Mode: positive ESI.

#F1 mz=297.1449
# ABUNDANT, >30%
279.134 [C14H19N2O4+ (H2O lost)]	239.139 [C12H19N2O3+ (C2H2O2 lost)]	192.102 [C11H14NO2+]
# LESS ABUNDANT, 10-30%
251.139 [C13H19N2O3+ (CH2O2 lost)]	209.128 [C11H17N2O2+ (C3H4O3 lost)]	255.134 [C12H19N2O4+ (C2H2O lost)]
# LOW ABUNDANCE, <10%
134.096 [C9H12N+]	221.128 [C12H17N2O2+ (C2H4O3 lost)]	203.011	261.123	237.196
ID: Ion C14H21N2O5+, likely [M+H]+ of C14H20N2O5; structure open. Eluted at 12.5 min.

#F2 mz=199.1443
# ABUNDANT, >30%
140.107	122.096 [C8H12N+ (C2H7NO2 lost)]	171.149 [C9H19N2O+ (CO lost)]
# LESS ABUNDANT, 10-30%
181.133 [C10H17N2O+ (H2O lost)]	139.123 [C8H15N2+ (C2H4O2 lost)]	114.091 [C6H12NO+ (C4H7NO lost)]	153.102 [C8H13N2O+ (C2H6O lost)]	112.075 [C6H10NO+ (C4H9NO lost)]	142.087 [C7H12NO2+ (C3H7N lost)]	182.117 [C10H16NO2+ (NH3 lost)]
# LOW ABUNDANCE, <10%
157.133 [C8H17N2O+ (C2H2O lost)]	130.086 [C6H12NO2+ (C4H7N lost)]	112.111 [C7H14N+ (C3H5NO2 lost)]	123.080 [C8H11O+ (C2H8N2O lost)]	141.090 [C8H13O2+ (C2H6N2 lost)]	181.076	124.075	125.107	176.127	176.073	181.097	116.970	160.988	171.832
ID: Ion formula C10H19N2O2+; adduct and structure open. Eluted at 12.9 min.

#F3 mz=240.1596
# ABUNDANT, >30%
222.148 [C13H20NO2+ (H2O lost)]
# LESS ABUNDANT, 10-30%
204.138 [C13H18NO+ (2 H2O lost)]	166.122 [C10H16NO+ (C3H6O2 lost)]	159.117 [C12H15+ (CH7NO3 lost)]	154.122 [C9H16NO+ (C4H6O2 lost)]
# LOW ABUNDANCE, <10%
205.122 [C13H17O2+ (H2O + NH3 lost)]	145.101 [C11H13+ (C2H9NO3 lost)]	177.127 [C12H17O+ (CH5NO2 lost)]	187.112 [C13H15O+ (2 H2O + NH3 lost)]	150.091 [C9H12NO+ (C4H10O2 lost)]	136.112	176.107	148.076	149.096	163.112	161.132	133.065	138.091	131.086	168.102	114.055	180.138
ID: Ion C13H22NO3+, likely [M+H]+ of C13H21NO3; structure open. Eluted at 13.2 min.

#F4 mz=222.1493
# ABUNDANT, >30%
204.139 [C13H18NO+ (H2O lost)]	166.123 [C10H16NO+ (C3H4O lost)]
# LESS ABUNDANT, 10-30%
176.143 [C12H18N+ (CH2O2 lost)]	150.092 [C9H12NO+ (C4H8O lost)]	176.108 [C11H14NO+ (C2H6O lost)]
# LOW ABUNDANCE, <10%
190.122 [C12H16NO+ (CH4O lost)]	154.122 [C9H16NO+ (C4H4O lost)]	180.103 [C10H14NO2+ (C3H6 lost)]	163.076	180.035	136.077 [C8H10NO+ (C5H10O lost)]	134.061 [C8H8NO+ (C5H12O lost)]	148.113 [C10H14N+ (C3H6O2 lost)]	148.077 [C9H10NO+ (C4H10O lost)]	114.971	205.124	197.050	166.088	149.097 [C10H13O+ (C3H7NO lost)]	162.092 [C10H12NO+ (C3H8O lost)]	137.988	157.019	199.064	159.117	136.112	187.113	179.038	161.133	204.176	194.155	145.102	181.055	163.113	178.124	121.066	130.051
ID: Ion formula C13H20NO2+; adduct and structure open. Possibly an in-source product of F3. Eluted at 13.2 min.

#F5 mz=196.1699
# ABUNDANT, >30%
161.133 [C12H17+ (H2O + NH3 lost)]	121.101 [C9H13+ (C3H9NO lost)]	119.086 [C9H11+ (C3H11NO lost)]
# LESS ABUNDANT, 10-30%
153.998
# LOW ABUNDANCE, <10%
179.144 [C12H19O+ (NH3 lost)]	178.160 [C12H20N+ (H2O lost)]	138.128 [C9H16N+ (C3H6O lost)]	178.106	171.014	139.112	140.107	130.982	178.123	112.972	135.117	136.112	164.071	126.128	123.080	164.082	178.086	153.003
ID: Ion formula C12H22NO+; adduct and structure open. Eluted at 10.0 min.

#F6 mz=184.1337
# ABUNDANT, >30%
125.096 [C8H13O+ (C2H5NO lost)]
# LESS ABUNDANT, 10-30%
166.122 [C10H16NO+ (H2O lost)]	142.123 [C8H16NO+ (C2H2O lost)]	124.112 [C8H14N+ (C2H4O2 lost)]
# LOW ABUNDANCE, <10%
166.086	142.086 [C7H12NO2+ (C3H6 lost)]	126.091 [C7H12NO+ (C3H6O lost)]	112.075	141.978	128.107	144.977	161.847
ID: Ion formula C10H18NO2+; adduct and structure open. Eluted at 11.3 min.

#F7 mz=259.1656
# ABUNDANT, >30%
241.155 [C12H21N2O3+ (H2O lost)]	199.144 [C10H19N2O2+ (C2H4O2 lost)]
# LESS ABUNDANT, 10-30%
140.107	217.940	182.118 [C10H16NO2+ (C2H7NO2 lost)]	165.023	156.102 [C8H14NO2+]	124.112 [C8H14N+]	217.155 [C10H21N2O3+ (C2H2O lost)]
# LOW ABUNDANCE, <10%
235.951	122.097 [C8H12N+]	225.161	184.134 [C10H18NO2+ (C2H5NO2 lost)]	174.113 [C8H16NO3+ (C4H7NO lost)]	200.129	181.134 [C10H17N2O+ (C2H6O3 lost)]	241.100	126.091 [C7H12NO+]	144.102	130.087	184.114	186.808	148.017	165.875	159.116	111.866
ID: Ion C12H23N2O4+, likely [M+H]+ of C12H22N2O4; structure open. Eluted at 10.0 min.

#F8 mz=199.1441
# ABUNDANT, >30%
140.107	122.096 [C8H12N+ (C2H7NO2 lost)]
# LESS ABUNDANT, 10-30%
181.133 [C10H17N2O+ (H2O lost)]	171.149 [C9H19N2O+ (CO lost)]	139.122 [C8H15N2+ (C2H4O2 lost)]	114.091 [C6H12NO+ (C4H7NO lost)]	112.075 [C6H10NO+ (C4H9NO lost)]	182.117 [C10H16NO2+ (NH3 lost)]
# LOW ABUNDANCE, <10%
142.086 [C7H12NO2+ (C3H7N lost)]	157.133 [C8H17N2O+ (C2H2O lost)]	141.091 [C8H13O2+ (C2H6N2 lost)]	123.080 [C8H11O+ (C2H8N2O lost)]	130.086 [C6H12NO2+ (C4H7N lost)]	112.112	124.075	128.094	139.112	163.147	127.085	180.155	146.904	157.102	165.046
ID: Ion formula C10H19N2O2+; adduct and structure open. Eluted at 13.6 min.

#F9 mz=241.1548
# ABUNDANT, >30%
199.145 [C10H19N2O2+ (C2H2O lost)]	181.134 [C10H17N2O+ (C2H4O2 lost)]	122.097 [C8H12N+]	140.107
# LESS ABUNDANT, 10-30%
112.076 [C6H10NO+]	223.145 [C12H19N2O2+ (H2O lost)]	182.118 [C10H16NO2+ (C2H5NO lost)]	164.107 [C10H14NO+ (C2H7NO2 lost)]
# LOW ABUNDANCE, <10%
130.087 [C6H12NO2+]	139.123 [C8H15N2+]	142.087	111.092	123.081	209.129	154.123	195.150	124.076	200.128	112.113	116.107
ID: Ion formula C12H21N2O3+; adduct and structure open. Eluted at 10.3 min.

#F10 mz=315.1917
# ABUNDANT, >30%
271.165 [C13H23N2O4+ (C2H4O lost)]
# LESS ABUNDANT, 10-30%
283.165 [C14H23N2O4+ (CH4O lost)]	239.139 [C12H19N2O3+ (C3H8O2 lost)]
# LOW ABUNDANCE, <10%
253.155 [C13H21N2O3+ (C2H6O2 lost)]	253.190	297.181
ID: C15H27N2O5+ fits the precursor and fragments; [M+H]+ of C15H26N2O5. Structure not assigned. Eluted at 9.9 min.

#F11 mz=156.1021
# ABUNDANT, >30%
138.091 [C8H12NO+ (H2O lost)]	139.075 [C8H11O2+ (NH3 lost)]
# LESS ABUNDANT, 10-30%
110.096 [C7H12N+ (CH2O2 lost)]
# LOW ABUNDANCE, <10%
113.059 [C6H9O2+ (C2H5N lost)]	121.064 [C8H9O+ (H2O + NH3 lost)]	128.107	111.080	114.091
ID: Ion C8H14NO2+, likely [M+H]+ of C8H13NO2; structure open. Eluted at 9.5 min.

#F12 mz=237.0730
# ABUNDANT, >30%
118.032 [C4H8NOS+]	178.159
# LESS ABUNDANT, 10-30%
180.139	195.062 [C6H15N2OS2+ (C2H2O lost)]	161.133
# LOW ABUNDANCE, <10%
140.107	177.052 [C6H13N2S2+ (C2H4O2 lost)]	150.004 [C4H8NOS2+ (C4H9NO lost)]	119.086	138.128	219.063	219.187	220.170	126.128	191.065	214.081	219.158	121.101
ID: Ion C8H17N2O2S2+, likely [M+H]+ of C8H16N2O2S2; structure open. Eluted at 10.2 min.
Ranked candidates for C8H16N2O2S2 [M+H]+: 0.36 N-[2-(2-acetamidoethyldisulfanyl)ethyl]acetamide, CC(=O)NCCSSCCNC(C)=O | 0.64 not listed

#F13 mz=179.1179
# ABUNDANT, >30%
164.094	151.123 [C9H15N2+ (CO lost)]
# LESS ABUNDANT, 10-30%
163.087 [C9H11N2O+ (CH4 lost)]
# LOW ABUNDANCE, <10%
123.092	137.071	134.096 [C9H12N+ (CH3NO lost)]	177.102	161.107 [C10H13N2+ (H2O lost)]	136.099	151.087	162.091	150.104	179.117 [precursor]	161.095	136.076 [C8H10NO+ (C2H5N lost)]	136.112
ID: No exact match. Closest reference: 4,4-dimethyl-2-(pyridin-3-yl)-4,5-dihydrooxazole, CC1(C)COC(c2cccnc2)=N1 ([M+H]+ 177.1022), shifted by +2.0157 (+H2). Formula C10H14N2O, [M+H]+. Treat the relationship as a lead only. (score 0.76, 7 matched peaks). Eluted at 12.7 min.

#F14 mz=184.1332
# ABUNDANT, >30%
125.096 [C8H13O+ (C2H5NO lost)]	166.122 [C10H16NO+ (H2O lost)]
# LESS ABUNDANT, 10-30%
142.122 [C8H16NO+ (C2H2O lost)]
# LOW ABUNDANCE, <10%
142.087 [C7H12NO2+ (C3H6 lost)]	124.112 [C8H14N+ (C2H4O2 lost)]	166.086	126.091 [C7H12NO+ (C3H6O lost)]	124.075 [C7H10NO+ (C3H8O lost)]	110.060 [C6H8NO+ (C4H10O lost)]	112.075	142.032	141.979	122.096	143.106	141.915	177.858
ID: Ion formula C10H18NO2+; adduct and structure open. Eluted at 10.7 min.

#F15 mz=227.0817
# ABUNDANT, >30%
213.065 [C12H9N2O2+ (CH2 lost)]	195.055 [C12H7N2O+ (CH4O lost)]
# LESS ABUNDANT, 10-30%
185.071 [C11H9N2O+ (C2H2O lost)]	167.060 [C11H7N2+ (C2H4O2 lost)]
ID: Ion C13H11N2O2+, likely [M+H]+ of C13H10N2O2; structure open. Eluted at 13.4 min.
Ranked candidates for C13H10N2O2 [M+H]+: 0.30 methyl 9H-pyrido[3,4-b]indole-3-carboxylate, COC(=O)c1cc2c(cn1)[nH]c1ccccc12 | 0.10 COC(=O)c1[nH]ccc2c3ccccc3nc1-2 | 0.60 not listed

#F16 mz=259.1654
# ABUNDANT, >30%
241.155 [C12H21N2O3+ (H2O lost)]	199.144 [C10H19N2O2+ (C2H4O2 lost)]
# LESS ABUNDANT, 10-30%
217.940	182.118 [C10H16NO2+ (C2H7NO2 lost)]	140.107	235.951	165.024	199.180
# LOW ABUNDANCE, <10%
225.161	213.160 [C11H21N2O2+ (CH2O2 lost)]	130.086 [C6H12NO2+]	200.128 [C10H18NO3+ (C2H5NO lost)]	154.159 [C10H20N+]	188.238	237.793	153.103	126.091	140.058
ID: Ion C12H23N2O4+, likely [M+H]+ of C12H22N2O4; structure open. Eluted at 10.9 min.

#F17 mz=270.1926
# ABUNDANT, >30%
211.144 [C11H19N2O2+ (CH5N3 lost)]	253.166 [C12H21N4O2+ (NH3 lost)]	228.171 [C11H22N3O2+ (CH2N2 lost)]
# LESS ABUNDANT, 10-30%
210.160 [C11H20N3O+ (CH4N2O lost)]
# LOW ABUNDANCE, <10%
252.171	182.165	236.140	183.150	225.172	242.186	238.121
ID: Ion C12H24N5O2+, likely [M+H]+ of C12H23N5O2; structure open. Eluted at 9.3 min.
Ranked candidates for C12H23N5O2 [M+H]+: 0.43 cyclo(L-Leu-Arg), CC(C)CC1NC(=O)C(CCCNC(=N)N)NC1=O | 0.04 CCC(C)C1NC(=O)C(CCCNC(=N)N)NC1=O (in silico) | 0.53 not listed

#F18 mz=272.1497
# ABUNDANT, >30%
212.129 [C11H18NO3+ (C2H4O2 lost)]	146.045 [C5H8NO4+]
# LESS ABUNDANT, 10-30%
254.139 [C13H20NO4+ (H2O lost)]	128.034 [C5H6NO3+]	194.118 [C11H16NO2+ (C2H6O3 lost)]	226.144 [C12H20NO3+ (CH2O2 lost)]
# LOW ABUNDANCE, <10%
202.072 [C8H12NO5+ (C5H10 lost)]
ID: Ion formula C13H22NO5+; adduct and structure open. Eluted at 10.4 min.

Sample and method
Sample origin: Actinomycetes
Sample: extract: dichloromethane/methanol
Study: T ISH SEVEN STRAIN MODELLING
